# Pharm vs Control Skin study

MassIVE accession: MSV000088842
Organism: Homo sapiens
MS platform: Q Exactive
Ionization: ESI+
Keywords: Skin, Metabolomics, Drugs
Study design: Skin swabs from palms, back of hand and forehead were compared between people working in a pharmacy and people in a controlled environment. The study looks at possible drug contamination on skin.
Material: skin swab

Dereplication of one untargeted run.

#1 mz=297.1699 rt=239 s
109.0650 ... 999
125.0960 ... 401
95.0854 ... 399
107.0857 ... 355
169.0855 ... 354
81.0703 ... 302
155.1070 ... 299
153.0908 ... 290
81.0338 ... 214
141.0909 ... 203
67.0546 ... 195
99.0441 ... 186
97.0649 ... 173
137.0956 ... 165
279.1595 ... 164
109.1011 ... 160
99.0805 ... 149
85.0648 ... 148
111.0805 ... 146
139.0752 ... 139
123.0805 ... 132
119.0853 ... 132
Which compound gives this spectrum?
Composition C16H25O5+; not identified further. Estimated probability 0.97.
Peaks: 279.1595: C16H23O4+ (H2O lost); 169.0855: C9H13O3+ (C7H12O2 lost); 155.1070: C9H15O2+ (C7H10O3 lost); 153.0908: C9H13O2+ (C7H12O3 lost); 141.0909: C8H13O2+ (C8H12O3 lost); 139.0752: C8H11O2+ (C8H14O3 lost); 137.0956: C9H13O+ (C7H12O4 lost); 125.0960: C8H13O+ (C8H12O4 lost); 123.0805: C8H11O+ (C8H14O4 lost); 119.0853: C9H11+ (C7H14O5 lost); 111.0805: C7H11O+ (C9H14O4 lost); 109.1011: C8H13+ (C8H12O5 lost); 109.0650: C7H9O+ (C9H16O4 lost); 107.0857: C8H11+ (C8H14O5 lost); 99.0805: C6H11O+ (C10H14O4 lost); 99.0441: C5H7O2+ (C11H18O3 lost); 97.0649: C6H9O+; 95.0854: C7H11+; 85.0648: C5H9O+; 81.0703: C6H9+; 81.0338: C5H5O+; 67.0546: C5H7+

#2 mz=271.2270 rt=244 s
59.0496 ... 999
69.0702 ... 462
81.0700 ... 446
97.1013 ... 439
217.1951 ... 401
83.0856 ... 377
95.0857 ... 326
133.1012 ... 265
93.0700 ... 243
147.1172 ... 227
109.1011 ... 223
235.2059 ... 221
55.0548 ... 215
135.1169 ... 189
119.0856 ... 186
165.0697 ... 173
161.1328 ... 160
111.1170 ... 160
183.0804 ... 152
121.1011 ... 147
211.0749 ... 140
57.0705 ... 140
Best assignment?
Likely formula C16H30O3 ([M+H]+, ion C16H31O3+). Estimated probability 0.84.
Peaks: 235.2059: C16H27O+ (2 H2O lost); 217.1951: C16H25+ (3 H2O lost); 147.1172: C11H15+ (C5H16O3 lost); 135.1169: C10H15+ (C6H16O3 lost); 133.1012: C10H13+ (C6H18O3 lost); 121.1011: C9H13+ (C7H18O3 lost); 119.0856: C9H11+ (C7H20O3 lost); 111.1170: C8H15+ (C8H16O3 lost); 109.1011: C8H13+ (C8H18O3 lost); 97.1013: C7H13+ (C9H18O3 lost); 95.0857: C7H11+ (C9H20O3 lost); 93.0700: C7H9+ (C9H22O3 lost); 83.0856: C6H11+ (C10H20O3 lost); 81.0700: C6H9+ (C10H22O3 lost); 69.0702: C5H9+; 59.0496: C3H7O+; 57.0705: C4H9+; 55.0548: C4H7+

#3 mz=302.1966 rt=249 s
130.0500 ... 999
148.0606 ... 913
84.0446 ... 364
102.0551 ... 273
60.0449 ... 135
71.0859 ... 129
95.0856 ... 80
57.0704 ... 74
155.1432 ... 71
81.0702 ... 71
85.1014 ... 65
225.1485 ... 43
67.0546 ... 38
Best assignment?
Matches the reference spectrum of Glu-C10:0. Formula C15H27NO5, ion [M+H]+, structure C(CCC(=O)O)(NC(=O)CCCCCCCCC)C(=O)O. Regioisomers cannot be ruled out by MS2.
Peaks: 155.1432: C10H19O+ (C5H9NO4 lost); 148.0606: C5H10NO4+ (C10H18O lost); 130.0500: C5H8NO3+ (C10H20O2 lost); 102.0551: C4H8NO2+; 95.0856: C7H11+; 85.1014: C6H13+; 84.0446: C4H6NO+; 81.0702: C6H9+; 71.0859: C5H11+; 67.0546: C5H7+; 57.0704: C4H9+

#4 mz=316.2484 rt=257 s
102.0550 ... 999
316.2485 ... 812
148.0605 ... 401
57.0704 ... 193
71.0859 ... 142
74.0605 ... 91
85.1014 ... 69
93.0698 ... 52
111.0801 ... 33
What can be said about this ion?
Composition C17H34NO4+; not identified further. Estimated probability 1.00.
Peaks: 316.2485: precursor; 148.0605: C5H10NO4+ (C12H24 lost); 102.0550: C4H8NO2+; 93.0698: C7H9+; 85.1014: C6H13+; 74.0605: C3H8NO+; 71.0859: C5H11+; 57.0704: C4H9+

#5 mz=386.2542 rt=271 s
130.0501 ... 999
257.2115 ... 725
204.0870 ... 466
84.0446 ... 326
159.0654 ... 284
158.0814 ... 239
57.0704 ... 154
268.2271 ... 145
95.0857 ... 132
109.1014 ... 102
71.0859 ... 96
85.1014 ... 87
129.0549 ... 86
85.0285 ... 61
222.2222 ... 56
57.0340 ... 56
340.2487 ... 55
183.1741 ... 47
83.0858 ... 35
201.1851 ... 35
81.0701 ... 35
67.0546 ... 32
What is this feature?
Composition C20H36NO6+; not identified further. Likely class: Carboxylic acids and derivatives. Estimated probability 0.99.
Peaks: 340.2487: C19H34NO4+ (CH2O2 lost); 268.2271: C16H30NO2+ (C4H6O4 lost); 257.2115: C15H29O3+ (C5H7NO3 lost); 222.2222: C15H28N+ (C5H8O6 lost); 204.0870: C8H14NO5+ (C12H22O lost); 183.1741: C12H23O+; 159.0654: C7H11O4+; 158.0814: C7H12NO3+; 130.0501: C5H8NO3+; 129.0549: C6H9O3+; 109.1014: C8H13+; 95.0857: C7H11+; 85.1014: C6H13+; 85.0285: C4H5O2+; 84.0446: C4H6NO+; 71.0859: C5H11+; 57.0704: C4H9+; 57.0340: C3H5O+

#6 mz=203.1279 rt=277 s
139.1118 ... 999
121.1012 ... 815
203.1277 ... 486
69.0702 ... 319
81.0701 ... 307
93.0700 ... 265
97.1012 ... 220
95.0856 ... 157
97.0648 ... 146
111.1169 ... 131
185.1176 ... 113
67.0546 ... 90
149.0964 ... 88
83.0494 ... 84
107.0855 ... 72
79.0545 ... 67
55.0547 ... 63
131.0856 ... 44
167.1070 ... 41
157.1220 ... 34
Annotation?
Putatively Sebacic acid (C10H18O4, [M+H]+): O=C(O)CCCCCCCCC(=O)O In shorthand, FA 10:1;O2.
Peaks: 203.1277: precursor; 149.0964: C10H13O+ (3 H2O lost); 139.1118: C9H15O+ (CH2O2 + H2O lost); 131.0856: C10H11+ (H8O4 lost); 121.1012: C9H13+ (CH6O4 lost); 111.1169: C8H15+ (C2H4O4 lost); 107.0855: C8H11+ (C2H8O4 lost); 97.1012: C7H13+ (C3H6O4 lost); 97.0648: C6H9O+ (C4H10O3 lost); 95.0856: C7H11+ (C3H8O4 lost); 93.0700: C7H9+ (C3H10O4 lost); 83.0494: C5H7O+ (C5H12O3 lost); 81.0701: C6H9+ (C4H10O4 lost); 79.0545: C6H7+ (C4H12O4 lost); 69.0702: C5H9+ (C5H10O4 lost); 67.0546: C5H7+ (C5H12O4 lost); 55.0547: C4H7+ (C6H12O4 lost)

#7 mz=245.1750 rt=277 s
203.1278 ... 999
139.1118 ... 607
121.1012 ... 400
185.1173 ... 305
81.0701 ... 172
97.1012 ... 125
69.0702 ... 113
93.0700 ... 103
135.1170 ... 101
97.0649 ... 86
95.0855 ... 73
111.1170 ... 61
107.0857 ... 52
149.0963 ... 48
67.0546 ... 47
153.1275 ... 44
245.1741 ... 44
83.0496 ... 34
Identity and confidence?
Likely formula C13H24O4 ([M+H]+, ion C13H25O4+). Estimated probability 0.99.
Peaks: 245.1741: precursor; 203.1278: C10H19O4+ (C3H6 lost); 185.1173: C10H17O3+ (C3H8O lost); 153.1275: C10H17O+ (C3H8O3 lost); 149.0963: C10H13O+ (C3H12O3 lost); 139.1118: C9H15O+ (C4H10O3 lost); 135.1170: C10H15+ (C3H10O4 lost); 121.1012: C9H13+ (C4H12O4 lost); 111.1170: C8H15+ (C5H10O4 lost); 107.0857: C8H11+ (C5H14O4 lost); 97.1012: C7H13+ (C6H12O4 lost); 97.0649: C6H9O+ (C7H16O3 lost); 95.0855: C7H11+ (C6H14O4 lost); 93.0700: C7H9+ (C6H16O4 lost); 81.0701: C6H9+ (C7H16O4 lost); 69.0702: C5H9+ (C8H16O4 lost); 67.0546: C5H7+ (C8H18O4 lost)

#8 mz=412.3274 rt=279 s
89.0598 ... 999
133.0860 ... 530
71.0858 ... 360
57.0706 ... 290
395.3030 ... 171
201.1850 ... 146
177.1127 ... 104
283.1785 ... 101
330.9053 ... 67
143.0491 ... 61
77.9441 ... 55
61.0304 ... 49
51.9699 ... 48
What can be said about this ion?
Likely formula C20H42O7 ([M+NH4]+, ion C20H46NO7+). Estimated probability 0.97.
Ranked candidates for C20H42O7 [M+NH4]+: CCCCCCCCOCCOCCOCCOCCOCCOCCO: 0.47; CCCCC(CC)COCCOCCOCCOCCOCCOCCO: 0.04; none of these: 0.49
Peaks: 201.1850: C12H25O2+; 177.1127: C8H17O4+; 133.0860: C6H13O3+; 89.0598: C4H9O2+; 71.0858: C5H11+; 57.0706: C4H9+

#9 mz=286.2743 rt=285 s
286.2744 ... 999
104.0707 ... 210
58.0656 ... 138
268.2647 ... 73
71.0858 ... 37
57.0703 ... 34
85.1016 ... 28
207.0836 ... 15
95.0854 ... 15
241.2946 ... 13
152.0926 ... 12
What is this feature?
Composition C17H36NO2+; not identified further. Estimated probability 1.00.
Ranked candidates for C17H35NO2 [M+H]+: CCCCCCCCCCCCCNC(C)(C)C(=O)O: 0.12; carboxymethyl-dimethyl-tridecylazanium, CCCCCCCCCCCCC[N+](C)(C)CC(=O)[O-]: 0.07; none of these: 0.81
Peaks: 286.2744: precursor; 268.2647: C17H34NO+ (H2O lost); 104.0707: C4H10NO2+ (C13H26 lost); 95.0854: C7H11+ (C10H25NO2 lost); 85.1016: C6H13+; 71.0858: C5H11+; 58.0656: C3H8N+; 57.0703: C4H9+

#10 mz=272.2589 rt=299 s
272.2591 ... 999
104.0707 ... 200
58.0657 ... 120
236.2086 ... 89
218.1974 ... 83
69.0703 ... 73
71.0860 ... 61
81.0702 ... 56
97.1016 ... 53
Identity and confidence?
Composition C16H34NO2+; not identified further. Estimated probability 1.00.
Peaks: 272.2591: precursor; 97.1016: C7H13+ (C9H21NO2 lost); 81.0702: C6H9+ (C10H25NO2 lost); 71.0860: C5H11+; 69.0703: C5H9+

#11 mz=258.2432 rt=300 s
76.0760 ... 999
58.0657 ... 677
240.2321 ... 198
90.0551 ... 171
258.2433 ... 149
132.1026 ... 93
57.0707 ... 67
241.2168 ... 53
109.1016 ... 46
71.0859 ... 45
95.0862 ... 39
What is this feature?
Likely formula C15H31NO2 ([M+H]+, ion C15H32NO2+). Estimated probability 0.98.
Ranked candidates for C15H31NO2 [M+H]+: Lauric isopropanolamide, CCCCCCCCCCCC(=O)NCC(C)O: 0.30; N-(3-hydroxypropyl)dodecanamide, CCCCCCCCCCCC(=O)NCCCO: 0.03; none of these: 0.67
Peaks: 258.2433: precursor; 241.2168: C15H29O2+ (NH3 lost); 240.2321: C15H30NO+ (H2O lost); 132.1026: C6H14NO2+ (C9H18 lost); 109.1016: C8H13+ (C7H19NO2 lost); 90.0551: C3H8NO2+ (C12H24 lost); 76.0760: C3H10NO+ (C12H22O lost); 71.0859: C5H11+ (C10H21NO2 lost); 58.0657: C3H8N+; 57.0707: C4H9+

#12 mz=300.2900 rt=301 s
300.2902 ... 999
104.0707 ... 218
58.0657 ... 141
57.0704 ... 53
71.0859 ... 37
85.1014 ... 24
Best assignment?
Composition C18H38NO2+; not identified further. Estimated probability 1.00.
Ranked candidates: laurcetium, CCCCCCCCCCCC[N+](C)(C)CC(=O)OCC as [M]+: 0.06; carboxymethyl-dimethyl-tetradecylazanium, CCCCCCCCCCCCCC[N+](C)(C)CC(=O)O as [M+H]+: 0.04; none of these: 0.90
Peaks: 300.2902: precursor; 104.0707: C4H10NO2+ (C14H28 lost); 85.1014: C6H13+; 71.0859: C5H11+; 58.0657: C3H8N+; 57.0704: C4H9+

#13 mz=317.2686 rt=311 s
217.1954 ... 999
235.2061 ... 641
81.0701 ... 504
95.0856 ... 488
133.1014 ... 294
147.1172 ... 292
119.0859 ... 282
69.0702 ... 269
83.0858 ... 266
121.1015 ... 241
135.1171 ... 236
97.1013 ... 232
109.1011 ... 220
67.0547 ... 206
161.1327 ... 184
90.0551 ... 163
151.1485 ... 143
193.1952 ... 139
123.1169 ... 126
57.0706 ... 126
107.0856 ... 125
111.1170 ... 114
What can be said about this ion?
Likely formula C18H36O4 ([M+H]+, ion C18H37O4+). Likely class: Fatty Acyls. Estimated probability 1.00.
Peaks: 235.2061: C16H27O+ (C2H10O3 lost); 217.1954: C16H25+ (C2H12O4 lost); 161.1327: C12H17+ (C6H20O4 lost); 151.1485: C11H19+ (C7H18O4 lost); 147.1172: C11H15+ (C7H22O4 lost); 135.1171: C10H15+ (C8H22O4 lost); 133.1014: C10H13+ (C8H24O4 lost); 123.1169: C9H15+ (C9H22O4 lost); 121.1015: C9H13+ (C9H24O4 lost); 119.0859: C9H11+ (C9H26O4 lost); 111.1170: C8H15+; 109.1011: C8H13+; 107.0856: C8H11+; 97.1013: C7H13+; 95.0856: C7H11+; 83.0858: C6H11+; 81.0701: C6H9+; 69.0702: C5H9+; 67.0547: C5H7+; 57.0706: C4H9+

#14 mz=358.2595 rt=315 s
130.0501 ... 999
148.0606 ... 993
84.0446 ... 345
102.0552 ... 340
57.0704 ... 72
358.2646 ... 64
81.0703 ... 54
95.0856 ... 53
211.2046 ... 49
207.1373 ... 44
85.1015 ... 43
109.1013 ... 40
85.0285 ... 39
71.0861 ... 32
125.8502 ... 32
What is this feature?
[M+H]+ of C19H35NO5; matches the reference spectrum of CCCCCCCCCCCCCC(=O)NC(CCC(=O)O)C(=O)O. Chain isomers are possible.
Peaks: 148.0606: C5H10NO4+; 130.0501: C5H8NO3+; 109.1013: C8H13+; 102.0552: C4H8NO2+; 95.0856: C7H11+; 85.1015: C6H13+; 85.0285: C4H5O2+; 84.0446: C4H6NO+; 81.0703: C6H9+

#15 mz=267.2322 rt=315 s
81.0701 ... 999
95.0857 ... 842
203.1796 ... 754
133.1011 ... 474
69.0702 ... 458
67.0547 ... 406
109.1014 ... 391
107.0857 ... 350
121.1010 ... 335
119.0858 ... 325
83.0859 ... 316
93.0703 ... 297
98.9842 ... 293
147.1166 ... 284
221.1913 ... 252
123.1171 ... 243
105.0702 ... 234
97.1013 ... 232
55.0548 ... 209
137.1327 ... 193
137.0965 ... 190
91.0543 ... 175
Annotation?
Composition C17H31O2+; not identified further. Estimated probability 1.00.
Peaks: 203.1796: C15H23+ (C2H8O2 lost); 137.1327: C10H17+ (C7H14O2 lost); 137.0965: C9H13O+ (C8H18O lost); 133.1011: C10H13+ (C7H18O2 lost); 123.1171: C9H15+ (C8H16O2 lost); 121.1010: C9H13+ (C8H18O2 lost); 119.0858: C9H11+ (C8H20O2 lost); 109.1014: C8H13+ (C9H18O2 lost); 107.0857: C8H11+ (C9H20O2 lost); 105.0702: C8H9+ (C9H22O2 lost); 97.1013: C7H13+ (C10H18O2 lost); 95.0857: C7H11+ (C10H20O2 lost); 93.0703: C7H9+ (C10H22O2 lost); 91.0543: C7H7+ (C10H24O2 lost); 83.0859: C6H11+ (C11H20O2 lost); 81.0701: C6H9+ (C11H22O2 lost); 69.0702: C5H9+ (C12H22O2 lost); 67.0547: C5H7+; 55.0548: C4H7+

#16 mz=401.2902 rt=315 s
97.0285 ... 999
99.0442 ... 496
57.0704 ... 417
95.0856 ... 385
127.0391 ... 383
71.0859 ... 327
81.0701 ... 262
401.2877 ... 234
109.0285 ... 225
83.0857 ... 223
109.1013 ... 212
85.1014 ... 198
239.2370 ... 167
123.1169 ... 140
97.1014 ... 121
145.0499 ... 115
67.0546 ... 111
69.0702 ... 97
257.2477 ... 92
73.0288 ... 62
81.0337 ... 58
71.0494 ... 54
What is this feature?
Composition C22H41O6+; not identified further. Estimated probability 1.00.
Peaks: 401.2877: precursor; 257.2477: C16H33O2+ (C6H8O4 lost); 239.2370: C16H31O+ (C6H10O5 lost); 145.0499: C6H9O4+; 127.0391: C6H7O3+; 123.1169: C9H15+; 109.1013: C8H13+; 109.0285: C6H5O2+; 99.0442: C5H7O2+; 97.1014: C7H13+; 97.0285: C5H5O2+; 95.0856: C7H11+; 85.1014: C6H13+; 83.0857: C6H11+; 81.0701: C6H9+; 81.0337: C5H5O+; 73.0288: C3H5O2+; 71.0859: C5H11+; 71.0494: C4H7O+; 69.0702: C5H9+; 67.0546: C5H7+; 57.0704: C4H9+

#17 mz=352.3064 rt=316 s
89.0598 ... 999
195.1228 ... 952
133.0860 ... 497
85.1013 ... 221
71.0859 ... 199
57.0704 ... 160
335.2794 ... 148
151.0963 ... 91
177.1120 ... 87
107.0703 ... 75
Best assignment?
Likely formula C18H38O5 ([M+NH4]+, ion C18H42NO5+). Estimated probability 0.97.
Ranked candidates for C18H38O5 [M+NH4]+: 2-[2-[2-(2-decoxyethoxy)ethoxy]ethoxy]ethanol, CCCCCCCCCCOCCOCCOCCOCCO: 0.37; 2-[2-[2-[2-(8-methylnonoxy)ethoxy]ethoxy]ethoxy]ethanol, CC(C)CCCCCCCOCCOCCOCCOCCO: 0.05; none of these: 0.58
Peaks: 335.2794: C18H39O5+ (NH3 lost); 195.1228: C8H19O5+ (C10H23N lost); 151.0963: C6H15O4+; 107.0703: C4H11O3+; 85.1013: C6H13+; 71.0859: C5H11+; 57.0704: C4H9+

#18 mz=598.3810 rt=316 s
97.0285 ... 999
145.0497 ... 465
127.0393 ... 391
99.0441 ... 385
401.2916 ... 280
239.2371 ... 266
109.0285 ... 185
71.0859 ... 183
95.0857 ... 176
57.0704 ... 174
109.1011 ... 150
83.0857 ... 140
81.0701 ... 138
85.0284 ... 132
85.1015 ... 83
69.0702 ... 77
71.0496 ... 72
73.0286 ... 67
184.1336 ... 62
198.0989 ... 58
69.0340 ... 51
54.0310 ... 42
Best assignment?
Composition C28H56NO12+; not identified further. Estimated probability 1.00.
Peaks: 401.2916: C25H39NO3+•; 239.2371: C16H31O+; 184.1336: C10H18NO2+; 145.0497: C6H9O4+; 127.0393: C6H7O3+; 109.1011: C8H13+; 109.0285: C6H5O2+; 99.0441: C5H7O2+; 97.0285: C5H5O2+; 95.0857: C7H11+; 85.1015: C6H13+; 85.0284: C4H5O2+; 83.0857: C6H11+; 81.0701: C6H9+; 73.0286: C3H5O2+; 71.0859: C5H11+; 71.0496: C4H7O+; 69.0702: C5H9+; 69.0340: C4H5O+; 57.0704: C4H9+

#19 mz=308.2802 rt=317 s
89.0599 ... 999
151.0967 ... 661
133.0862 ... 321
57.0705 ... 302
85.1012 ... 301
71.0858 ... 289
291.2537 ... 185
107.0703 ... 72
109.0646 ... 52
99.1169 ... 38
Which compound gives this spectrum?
Likely formula C16H34O4 ([M+NH4]+, ion C16H38NO4+). Likely class: Organooxygen compounds. Estimated probability 0.97.
Ranked candidates for C16H34O4 [M+NH4]+: 2-[2-(2-decoxyethoxy)ethoxy]ethanol, CCCCCCCCCCOCCOCCOCCO: 0.49; 2-[2-[2-(8-methylnonoxy)ethoxy]ethoxy]ethanol, CC(C)CCCCCCCOCCOCCOCCO: 0.14; 2-[2-[2-(3-methylnonoxy)ethoxy]ethoxy]ethanol, CCCCCCC(C)CCOCCOCCOCCO: 0.06; 2-[2-[2-(7-methylnonoxy)ethoxy]ethoxy]ethanol, CCC(C)CCCCCCOCCOCCOCCO: 0.04; none of these: 0.27
Peaks: 291.2537: C16H35O4+ (NH3 lost); 151.0967: C6H15O4+ (C10H23N lost); 109.0646: C7H9O+ (C9H29NO3 lost); 107.0703: C4H11O3+; 85.1012: C6H13+; 71.0858: C5H11+; 57.0705: C4H9+

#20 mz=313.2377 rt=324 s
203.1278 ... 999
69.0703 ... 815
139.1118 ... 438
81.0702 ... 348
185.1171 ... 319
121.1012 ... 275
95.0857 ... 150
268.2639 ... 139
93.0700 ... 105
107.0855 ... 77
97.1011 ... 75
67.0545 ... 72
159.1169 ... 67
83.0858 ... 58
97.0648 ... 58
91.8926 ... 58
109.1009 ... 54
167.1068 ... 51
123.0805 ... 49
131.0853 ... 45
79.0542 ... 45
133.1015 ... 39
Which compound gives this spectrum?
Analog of Dibutyl sebacate (CCCCOC(=O)CCCCCCCCC(=O)OCCCC); mass difference -2.0157, -H2. That gives C18H32O4 ([M+H]+). The scaffold is a hypothesis.
Peaks: 203.1278: C10H19O4+ (C8H14 lost); 185.1171: C10H17O3+ (C8H16O lost); 167.1068: C10H15O2+ (C8H18O2 lost); 139.1118: C9H15O+ (C9H18O3 lost); 131.0853: C10H11+ (C8H22O4 lost); 121.1012: C9H13+ (C9H20O4 lost); 109.1009: C8H13+; 107.0855: C8H11+; 97.1011: C7H13+; 97.0648: C6H9O+; 95.0857: C7H11+; 93.0700: C7H9+; 83.0858: C6H11+; 81.0702: C6H9+; 79.0542: C6H7+; 69.0703: C5H9+; 67.0545: C5H7+

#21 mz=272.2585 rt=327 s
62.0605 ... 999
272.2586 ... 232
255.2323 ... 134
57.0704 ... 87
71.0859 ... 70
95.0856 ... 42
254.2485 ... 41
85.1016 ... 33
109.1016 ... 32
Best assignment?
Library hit: Myristoyl Ethanolamide; C16H33NO2; [M+H]+; CCCCCCCCCCCCCC(=O)NCCO. Branching and double-bond position are not determined by this spectrum.
Peaks: 272.2586: precursor; 254.2485: C16H32NO+ (H2O lost); 95.0856: C7H11+ (C9H23NO2 lost); 85.1016: C6H13+ (C10H21NO2 lost); 71.0859: C5H11+; 62.0605: C2H8NO+; 57.0704: C4H9+

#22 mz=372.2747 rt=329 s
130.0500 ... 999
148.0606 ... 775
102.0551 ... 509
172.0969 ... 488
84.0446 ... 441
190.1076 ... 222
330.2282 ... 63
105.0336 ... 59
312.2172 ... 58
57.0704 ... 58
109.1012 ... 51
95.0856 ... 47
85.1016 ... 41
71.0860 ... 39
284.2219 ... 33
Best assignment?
Likely formula C20H37NO5 ([M+H]+, ion C20H38NO5+). Estimated probability 0.96.
Ranked candidates for C20H37NO5 [M+H]+: 2-(pentadecanoylamino)pentanedioic acid, CCCCCCCCCCCCCCC(=O)NC(CCC(=O)O)C(=O)O (in silico): 0.10; none of these: 0.90
Peaks: 330.2282: C17H32NO5+ (C3H6 lost); 312.2172: C17H30NO4+ (C3H8O lost); 190.1076: C8H16NO4+ (C12H22O lost); 172.0969: C8H14NO3+; 148.0606: C5H10NO4+; 130.0500: C5H8NO3+; 109.1012: C8H13+; 105.0336: C7H5O+; 102.0551: C4H8NO2+; 95.0856: C7H11+; 85.1016: C6H13+; 84.0446: C4H6NO+; 57.0704: C4H9+

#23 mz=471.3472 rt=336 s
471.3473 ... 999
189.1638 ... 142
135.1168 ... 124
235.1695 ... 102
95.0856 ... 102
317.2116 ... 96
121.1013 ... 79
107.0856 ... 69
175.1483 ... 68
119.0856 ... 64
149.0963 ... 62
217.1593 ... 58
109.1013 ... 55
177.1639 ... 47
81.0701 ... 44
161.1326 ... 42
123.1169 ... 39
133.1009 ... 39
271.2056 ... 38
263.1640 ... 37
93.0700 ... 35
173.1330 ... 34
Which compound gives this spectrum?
Level 2: enoxolone | C30H46O4 | [M+H]+ | CC1(C(=O)O)CCC2(C)CCC3(C)C(=CC(=O)C4C5(C)CCC(O)C(C)(C)C5CCC43C)C2C1 The isomer CC1(C(=O)O)CCC2(C)CCC3(C)C(=C2C1)CC(=O)C1C2(C)CCC(O)C(C)(C)C2CCC13C fits about as well.
Peaks: 471.3473: precursor; 317.2116: C20H29O3+ (C10H18O lost); 271.2056: C19H27O+; 263.1640: C16H23O3+; 235.1695: C15H23O2+; 217.1593: C15H21O+; 189.1638: C14H21+; 177.1639: C13H21+; 175.1483: C13H19+; 173.1330: C13H17+; 161.1326: C12H17+; 149.0963: C10H13O+; 135.1168: C10H15+; 133.1009: C10H13+; 123.1169: C9H15+; 121.1013: C9H13+; 119.0856: C9H11+; 109.1013: C8H13+; 107.0856: C8H11+; 95.0856: C7H11+; 93.0700: C7H9+; 81.0701: C6H9+

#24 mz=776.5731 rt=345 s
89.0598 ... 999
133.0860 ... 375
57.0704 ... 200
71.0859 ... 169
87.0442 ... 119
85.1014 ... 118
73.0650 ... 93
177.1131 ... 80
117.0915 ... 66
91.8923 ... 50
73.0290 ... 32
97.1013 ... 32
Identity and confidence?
Likely formula C38H78O14 ([M+NH4]+, ion C38H82NO14+). Likely class: Organooxygen compounds. Estimated probability 0.92.
Ranked candidates for C38H78O14 [M+NH4]+: CCCCCCCCCCCCOCCOCCOCCOCCOCCOCCOCCOCCOCCOCCOCCOCCOCCO: 0.47; none of these: 0.53
Peaks: 177.1131: C8H17O4+; 133.0860: C6H13O3+; 117.0915: C6H13O2+; 89.0598: C4H9O2+; 87.0442: C4H7O2+; 85.1014: C6H13+; 73.0650: C4H9O+; 71.0859: C5H11+; 57.0704: C4H9+

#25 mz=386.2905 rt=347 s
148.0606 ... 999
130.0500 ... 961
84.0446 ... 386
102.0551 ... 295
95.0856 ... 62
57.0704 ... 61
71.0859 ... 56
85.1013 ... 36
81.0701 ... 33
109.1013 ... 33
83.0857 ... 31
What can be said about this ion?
Level 2: C21H39NO5 | [M+H]+ | C(CCCCCCCCCCCC)CCC(=O)NC(CCC(=O)O)C(=O)O Branching and double-bond position are not determined by this spectrum.
Peaks: 148.0606: C5H10NO4+; 130.0500: C5H8NO3+; 109.1013: C8H13+; 102.0551: C4H8NO2+; 95.0856: C7H11+; 85.1013: C6H13+; 84.0446: C4H6NO+; 83.0857: C6H11+; 81.0701: C6H9+
